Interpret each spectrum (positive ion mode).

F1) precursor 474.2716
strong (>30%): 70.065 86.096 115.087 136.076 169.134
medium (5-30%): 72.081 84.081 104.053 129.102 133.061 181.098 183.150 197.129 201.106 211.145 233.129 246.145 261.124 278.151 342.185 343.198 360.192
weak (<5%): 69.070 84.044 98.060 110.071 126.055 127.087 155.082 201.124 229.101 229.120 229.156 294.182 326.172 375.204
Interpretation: C24H36N5O5+; most likely C24H35N5O5 as [M+H]+. No structure assigned. RT 160 s.
Annotated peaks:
  70.065: C4H8N+
  72.081: C4H10N+
  84.081: C5H10N+
  86.096: C5H12N+
  98.060: C5H8NO+
  110.071: C5H8N3+
  115.087: C5H11N2O+
  129.102: C6H13N2O+
  133.061: C4H9N2O3+
  136.076: C8H10NO+
  169.134: C9H17N2O+
  181.098: C9H13N2O2+
  183.150: C10H19N2O+
  197.129: C10H17N2O2+
  211.145: C11H19N2O2+
  229.101: C18H13+
  233.129: C13H17N2O2+
  246.145: C10H20N3O4+
  261.124: C14H17N2O3+
  278.151: C14H20N3O3+
  342.185: C22H22N4+•
  343.198: C15H27N4O5+
  360.192: C19H26N3O4+
Ranked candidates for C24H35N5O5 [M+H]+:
  6% CC(C)C(N)C(=O)N1CCCC1C(=O)NC(Cc1ccc(O)cc1)C(=O)N1CCCC1C(N)=O (in silico)
  4% CC(C)C(NC(=O)C1CCCN1C(=O)C(N)Cc1ccc(O)cc1)C(=O)N1CCCC1C(N)=O
  90% something else

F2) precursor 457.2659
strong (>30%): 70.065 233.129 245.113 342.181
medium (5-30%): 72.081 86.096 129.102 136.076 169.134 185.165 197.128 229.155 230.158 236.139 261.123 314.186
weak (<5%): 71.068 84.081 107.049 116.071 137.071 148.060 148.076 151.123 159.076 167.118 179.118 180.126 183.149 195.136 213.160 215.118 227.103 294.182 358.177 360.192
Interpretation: C21H37N4O7+; most likely C21H36N4O7 as [M+H]+. No structure assigned. RT 160 s.
Annotated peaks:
  70.065: C4H8N+
  72.081: C4H10N+
  86.096: C5H12N+
  129.102: C6H13N2O+
  136.076: C8H10NO+
  169.134: C9H17N2O+
  185.165: C10H21N2O+
  197.128: C10H17N2O2+
  229.155: C11H21N2O3+
  233.129: C13H17N2O2+
  236.139: C12H18N3O2+
  245.113: C10H17N2O5+
  314.186: C18H24N3O2+
  342.181: C19H24N3O3+

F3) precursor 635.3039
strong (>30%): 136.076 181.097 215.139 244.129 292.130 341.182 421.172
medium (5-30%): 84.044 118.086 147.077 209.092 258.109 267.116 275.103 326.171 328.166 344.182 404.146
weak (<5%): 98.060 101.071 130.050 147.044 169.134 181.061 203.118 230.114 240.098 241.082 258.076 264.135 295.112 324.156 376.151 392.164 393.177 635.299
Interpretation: C29H43N6O10+; most likely C29H42N6O10 as [M+H]+. No structure assigned. Likely class: Carboxylic acids and derivatives. RT 160 s.
Annotated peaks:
  84.044: C4H6NO+
  118.086: C5H12NO2+
  136.076: C8H10NO+
  147.044: C9H7O2+
  147.077: C5H11N2O3+
  181.061: C8H9N2O3+
  181.097: C9H13N2O2+
  209.092: C10H13N2O3+
  215.139: C10H19N2O3+
  244.129: C10H18N3O4+
  258.109: C10H16N3O5+
  267.116: C21H15+
  292.130: C14H18N3O4+
  326.171: C15H24N3O5+
  328.166: C18H22N3O3+
  341.182: C15H25N4O5+
  344.182: C15H26N3O6+
  404.146: C19H22N3O7+
  421.172: C19H25N4O7+
  635.299: C29H43N6O10+ precursor
Ranked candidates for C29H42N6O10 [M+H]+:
  23% CC(C)C(NC(=O)C1CCCN1C(=O)C(CCC(=O)O)NC(=O)C(CCC(N)=O)NC(=O)C(N)Cc1ccc(O)cc1)C(=O)O (in silico)
  77% something else

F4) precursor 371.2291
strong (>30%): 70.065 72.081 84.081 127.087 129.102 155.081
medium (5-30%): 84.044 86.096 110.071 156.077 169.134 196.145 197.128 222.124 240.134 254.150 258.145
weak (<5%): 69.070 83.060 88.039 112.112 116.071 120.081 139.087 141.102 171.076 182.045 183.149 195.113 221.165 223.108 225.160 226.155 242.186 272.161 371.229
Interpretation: C17H31N4O5+; most likely C17H30N4O5 as [M+H]+. No structure assigned. Likely class: Polypeptides. RT 161 s.
Annotated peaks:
  70.065: C4H8N+
  72.081: C4H10N+
  84.044: C4H6NO+
  84.081: C5H10N+
  86.096: C5H12N+
  110.071: C5H8N3+
  112.112: C7H14N+
  127.087: C6H11N2O+
  129.102: C6H13N2O+
  155.081: C7H11N2O2+
  156.077: C6H10N3O2+
  169.134: C9H17N2O+
  182.045: C8H8NO4+
  196.145: C10H18N3O+
  197.128: C10H17N2O2+
  222.124: C11H16N3O2+
  226.155: C11H20N3O2+
  240.134: C11H18N3O3+
  254.150: C12H20N3O3+
  258.145: C11H20N3O4+
  371.229: C17H31N4O5+ precursor

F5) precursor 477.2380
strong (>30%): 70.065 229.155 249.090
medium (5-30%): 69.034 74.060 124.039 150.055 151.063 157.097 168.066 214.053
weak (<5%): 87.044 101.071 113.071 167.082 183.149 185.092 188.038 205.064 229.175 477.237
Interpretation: Ion formula C20H37N4O7S+; adduct and structure open. RT 161 s.
Annotated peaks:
  69.034: C4H5O+
  70.065: C4H8N+
  74.060: C3H8NO+
  124.039: C6H6NO2+
  150.055: C8H8NO2+
  151.063: C8H9NO2+•
  157.097: C7H13N2O2+
  168.066: C8H10NO3+
  214.053: C9H12NO3S+
  229.155: C11H21N2O3+
  477.237: C20H37N4O7S+ precursor

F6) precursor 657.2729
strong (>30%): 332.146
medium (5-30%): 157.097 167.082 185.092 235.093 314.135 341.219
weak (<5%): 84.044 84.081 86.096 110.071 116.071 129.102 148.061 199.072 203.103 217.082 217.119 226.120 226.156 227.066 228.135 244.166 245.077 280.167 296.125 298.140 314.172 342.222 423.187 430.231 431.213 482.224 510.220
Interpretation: C27H41N6O13+; most likely C27H40N6O13 as [M+H]+. No structure assigned. Likely class: Peptidomimetics. RT 161 s.
Annotated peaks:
  86.096: C5H12N+
  157.097: C7H13N2O2+
  167.082: C8H11N2O2+
  185.092: C8H13N2O3+
  314.135: C13H20N3O6+
  332.146: C13H22N3O7+
  341.219: C16H29N4O4+
Ranked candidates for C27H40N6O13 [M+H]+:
  22% CC(C)C(NC(=O)C(CC(=O)O)NC(=O)C1CCC(=O)N1)C(=O)N1CCCC1C(=O)NC(CO)C(=O)NC(CCC(=O)O)C(=O)O (in silico)
  78% something else

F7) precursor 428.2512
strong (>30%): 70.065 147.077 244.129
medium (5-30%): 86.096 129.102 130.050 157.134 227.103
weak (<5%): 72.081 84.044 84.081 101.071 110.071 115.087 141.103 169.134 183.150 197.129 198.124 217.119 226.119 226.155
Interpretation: C19H34N5O6+; most likely C19H33N5O6 as [M+H]+. No structure assigned. Likely class: Polypeptides. RT 162 s.
Annotated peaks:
  70.065: C4H8N+
  72.081: C4H10N+
  86.096: C5H12N+
  110.071: C5H8N3+
  129.102: C6H13N2O+
  130.050: C5H8NO3+
  147.077: C5H11N2O3+
  157.134: C8H17N2O+
  227.103: C10H15N2O4+
  244.129: C10H18N3O4+
Ranked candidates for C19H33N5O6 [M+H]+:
  10% CCC(C)C(NC(=O)C(C)N)C(=O)N1CCCC1C(=O)NC(CCC(N)=O)C(=O)O (in silico)
  7% CC(C)CC(NC(=O)C(C)N)C(=O)N1CCCC1C(=O)NC(CCC(N)=O)C(=O)O (in silico)
  83% something else

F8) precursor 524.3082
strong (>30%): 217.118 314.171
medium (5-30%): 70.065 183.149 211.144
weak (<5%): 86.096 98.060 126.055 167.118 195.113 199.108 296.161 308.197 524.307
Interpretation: C25H42N5O7+; most likely C25H41N5O7 as [M+H]+. No structure assigned. RT 162 s.
Annotated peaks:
  70.065: C4H8N+
  183.149: C10H19N2O+
  211.144: C11H19N2O2+
  217.118: C9H17N2O4+
  314.171: C14H24N3O5+
  524.307: C25H42N5O7+ precursor
Ranked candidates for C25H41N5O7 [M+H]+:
  16% CCC(C)C(NC(=O)C1CCCN1)C(=O)N1CCCC1C(=O)N1CCCC1C(=O)NC(C(=O)O)C(C)O (in silico)
  8% CC(C)CC(NC(=O)C1CCCN1)C(=O)N1CCCC1C(=O)N1CCCC1C(=O)NC(C(=O)O)C(C)O (in silico)
  76% something else

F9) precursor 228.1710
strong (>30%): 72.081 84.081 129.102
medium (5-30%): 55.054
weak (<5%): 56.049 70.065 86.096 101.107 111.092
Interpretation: Ion formula C11H22N3O2+; adduct and structure open. Likely class: Carboxylic acids and derivatives. RT 162 s.
Annotated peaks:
  55.054: C4H7+
  72.081: C4H10N+
  84.081: C5H10N+
  129.102: C6H13N2O+ loss of C5H9NO

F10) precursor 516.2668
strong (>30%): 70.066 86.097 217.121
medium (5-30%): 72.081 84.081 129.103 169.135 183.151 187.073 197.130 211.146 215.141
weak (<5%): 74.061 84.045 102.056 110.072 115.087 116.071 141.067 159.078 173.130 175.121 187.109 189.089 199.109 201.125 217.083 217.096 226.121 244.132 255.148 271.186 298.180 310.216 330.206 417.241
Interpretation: Ion formula C22H38N5O9+; adduct and structure open. RT 162 s.
Annotated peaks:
  70.066: C4H8N+
  72.081: C4H10N+
  84.045: C4H6NO+
  84.081: C5H10N+
  86.097: C5H12N+
  129.103: C6H13N2O+
  217.121: C12H15N3O+•

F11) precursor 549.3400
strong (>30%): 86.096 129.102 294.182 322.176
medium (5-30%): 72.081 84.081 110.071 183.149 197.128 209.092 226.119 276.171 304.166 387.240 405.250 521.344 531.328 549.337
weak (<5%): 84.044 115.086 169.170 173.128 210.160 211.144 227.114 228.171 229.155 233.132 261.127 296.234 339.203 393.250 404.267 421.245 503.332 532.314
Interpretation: C27H45N6O6+; most likely C27H44N6O6 as [M+H]+. No structure assigned. RT 162 s.
Annotated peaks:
  72.081: C4H10N+
  84.081: C5H10N+
  86.096: C5H12N+
  110.071: C5H8N3+
  129.102: C6H13N2O+
  183.149: C10H19N2O+
  197.128: C10H17N2O2+
  209.092: C10H13N2O3+
  226.119: C10H16N3O3+
  276.171: C15H22N3O2+
  294.182: C15H24N3O3+
  304.166: C16H22N3O3+
  322.176: C16H24N3O4+
  387.240: C21H31N4O3+
  405.250: C21H33N4O4+
  521.344: C26H45N6O5+ loss of CO
  531.328: C27H43N6O5+ loss of H2O
  549.337: C27H45N6O6+ precursor

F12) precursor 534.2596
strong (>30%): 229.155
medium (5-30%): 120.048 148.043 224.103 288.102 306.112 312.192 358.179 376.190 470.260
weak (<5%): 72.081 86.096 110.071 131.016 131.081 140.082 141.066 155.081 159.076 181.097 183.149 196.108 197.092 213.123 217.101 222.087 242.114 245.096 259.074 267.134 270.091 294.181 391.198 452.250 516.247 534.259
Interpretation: C22H40N5O8S+; most likely C22H39N5O8S as [M+H]+. No structure assigned. Likely class: Polypeptides. RT 163 s.
Annotated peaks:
  120.048: C4H10NOS+
  148.043: C5H10NO2S+
  224.103: C10H14N3O3+
  229.155: C11H21N2O3+
  267.134: C13H19N2O4+
  306.112: C11H20N3O5S+
  312.192: C15H26N3O4+
  358.179: C16H28N3O4S+
  376.190: C16H30N3O5S+
  470.260: C21H36N5O7+ loss of CH4OS
  534.259: C22H40N5O8S+ precursor

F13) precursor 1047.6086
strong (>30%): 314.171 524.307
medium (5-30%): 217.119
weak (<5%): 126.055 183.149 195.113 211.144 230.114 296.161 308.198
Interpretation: C50H83N10O14+; most likely C25H41N5O7 as [2M+H]+. No structure assigned. Likely class: Polypeptides. Another ion of the same compound would help confirm this. RT 163 s.
Annotated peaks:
  183.149: C10H19N2O+
  211.144: C11H19N2O2+
  217.119: C9H17N2O4+

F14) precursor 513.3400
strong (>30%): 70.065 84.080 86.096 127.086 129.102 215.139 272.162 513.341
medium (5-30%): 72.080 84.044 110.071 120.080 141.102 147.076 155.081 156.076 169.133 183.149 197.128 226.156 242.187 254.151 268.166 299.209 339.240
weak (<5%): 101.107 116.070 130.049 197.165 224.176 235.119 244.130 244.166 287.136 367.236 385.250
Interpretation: C24H45N6O6+; most likely C24H44N6O6 as [M+H]+. No structure assigned. Likely class: Polypeptides. RT 163 s.
Annotated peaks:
  70.065: C4H8N+
  72.080: C4H10N+
  84.044: C4H6NO+
  84.080: C5H10N+
  86.096: C5H12N+
  101.107: C5H13N2+
  110.071: C5H8N3+
  116.070: C5H10NO2+
  120.080: C8H10N+
  127.086: C6H11N2O+
  129.102: C6H13N2O+
  130.049: C5H8NO3+
  141.102: C7H13N2O+
  147.076: C5H11N2O3+
  155.081: C7H11N2O2+
  156.076: C6H10N3O2+
  169.133: C9H17N2O+
  183.149: C10H19N2O+
  197.128: C10H17N2O2+
  215.139: C10H19N2O3+
  224.176: C12H22N3O+
  226.156: C11H20N3O2+
  235.119: C11H15N4O2+
  242.187: C12H24N3O2+
  244.130: C10H18N3O4+
  268.166: C13H22N3O3+
  287.136: C11H19N4O5+
  513.341: C24H45N6O6+ precursor

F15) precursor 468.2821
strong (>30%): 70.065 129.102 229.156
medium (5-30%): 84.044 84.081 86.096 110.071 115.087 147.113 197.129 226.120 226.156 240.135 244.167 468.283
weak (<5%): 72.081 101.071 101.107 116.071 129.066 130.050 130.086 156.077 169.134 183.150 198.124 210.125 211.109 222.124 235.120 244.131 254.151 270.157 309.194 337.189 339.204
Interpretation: C22H38N5O6+; most likely C22H37N5O6 as [M+H]+. No structure assigned. RT 163 s.
Annotated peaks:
  70.065: C4H8N+
  72.081: C4H10N+
  84.044: C4H6NO+
  84.081: C5H10N+
  86.096: C5H12N+
  110.071: C5H8N3+
  115.087: C5H11N2O+
  129.102: C6H13N2O+
  147.113: C6H15N2O2+
  183.150: C10H19N2O+
  197.129: C10H17N2O2+
  229.156: C11H21N2O3+
  240.135: C13H20O4+•
  468.283: C22H38N5O6+ precursor
Ranked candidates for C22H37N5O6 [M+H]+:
  12% CC(C)CC(NC(=O)C1CCC(=O)N1)C(=O)N1CCCC1C(=O)NC(CCCCN)C(=O)O (in silico)
  6% CCC(C)C(NC(=O)C1CCC(=O)N1)C(=O)N1CCCC1C(=O)NC(CCCCN)C(=O)O (in silico)
  82% something else

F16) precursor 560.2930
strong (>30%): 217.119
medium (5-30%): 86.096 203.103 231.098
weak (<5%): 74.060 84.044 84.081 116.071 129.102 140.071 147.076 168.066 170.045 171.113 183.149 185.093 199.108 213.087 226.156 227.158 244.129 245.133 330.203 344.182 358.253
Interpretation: C24H42N5O10+; most likely C24H41N5O10 as [M+H]+. No structure assigned. RT 163 s.
Annotated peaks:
  86.096: C5H12N+
  129.102: C6H13N2O+
  199.108: C9H15N2O3+
  203.103: C8H15N2O4+
  217.119: C9H17N2O4+
  231.098: C9H15N2O5+
  244.129: C10H18N3O4+
  330.203: C15H28N3O5+
Ranked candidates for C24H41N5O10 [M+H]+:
  12% CCC(C)C(NC(=O)C(CCC(=O)O)NC(=O)C(N)C(C)O)C(=O)N1CCCC1C(=O)NC(C(=O)O)C(C)O (in silico)
  7% CC(C)CC(NC(=O)C(CCC(=O)O)NC(=O)C(N)C(C)O)C(=O)N1CCCC1C(=O)NC(C(=O)O)C(C)O (in silico)
  81% something else

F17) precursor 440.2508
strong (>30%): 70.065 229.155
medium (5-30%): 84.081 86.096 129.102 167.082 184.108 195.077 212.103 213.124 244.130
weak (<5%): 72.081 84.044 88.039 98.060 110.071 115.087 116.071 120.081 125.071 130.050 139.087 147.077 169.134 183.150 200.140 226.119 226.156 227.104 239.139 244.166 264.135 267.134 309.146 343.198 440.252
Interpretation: C20H34N5O6+; most likely C20H33N5O6 as [M+H]+. No structure assigned. RT 163 s.
Annotated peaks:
  70.065: C4H8N+
  84.081: C5H10N+
  86.096: C5H12N+
  110.071: C5H8N3+
  116.071: C5H10NO2+
  125.071: C6H9N2O+
  129.102: C6H13N2O+
  167.082: C8H11N2O2+
  184.108: C8H14N3O2+
  195.077: C9H11N2O3+
  212.103: C9H14N3O3+
  213.124: C10H17N2O3+
  229.155: C11H21N2O3+
  244.130: C10H18N3O4+
  244.166: C11H22N3O3+
  440.252: C20H34N5O6+ precursor

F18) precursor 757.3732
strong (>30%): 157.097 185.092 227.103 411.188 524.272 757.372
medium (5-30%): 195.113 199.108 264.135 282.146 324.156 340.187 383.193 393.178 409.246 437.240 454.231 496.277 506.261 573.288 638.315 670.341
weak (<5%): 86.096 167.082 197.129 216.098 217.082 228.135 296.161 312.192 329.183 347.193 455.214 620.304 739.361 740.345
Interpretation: C32H53N8O13+; most likely C32H52N8O13 as [M+H]+. No structure assigned. Likely class: Polypeptides. RT 164 s.
Annotated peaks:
  157.097: C7H13N2O2+
  185.092: C8H13N2O3+
  195.113: C10H15N2O2+
  199.108: C9H15N2O3+
  216.098: C8H14N3O4+
  227.103: C10H15N2O4+
  228.135: C10H18N3O3+
  264.135: C13H18N3O3+
  437.240: C21H33N4O6+
  454.231: C20H32N5O7+
  573.288: C24H41N6O10+
  638.315: C28H44N7O10+
  670.341: C29H48N7O11+ loss of C3H5NO2
  739.361: C32H51N8O12+ loss of H2O
  757.372: C32H53N8O13+ precursor

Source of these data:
Organism or sample type: Escherichia coli
Instrument: Orbitrap ID-X
Sample metadata: method: Orbitrap ID-X LC-MS/MS; medium: LB; extract: XAD resin
Project: Non-targeted LC-MS/MS of culture extract of heterologous lasso peptide production strains
MassIVE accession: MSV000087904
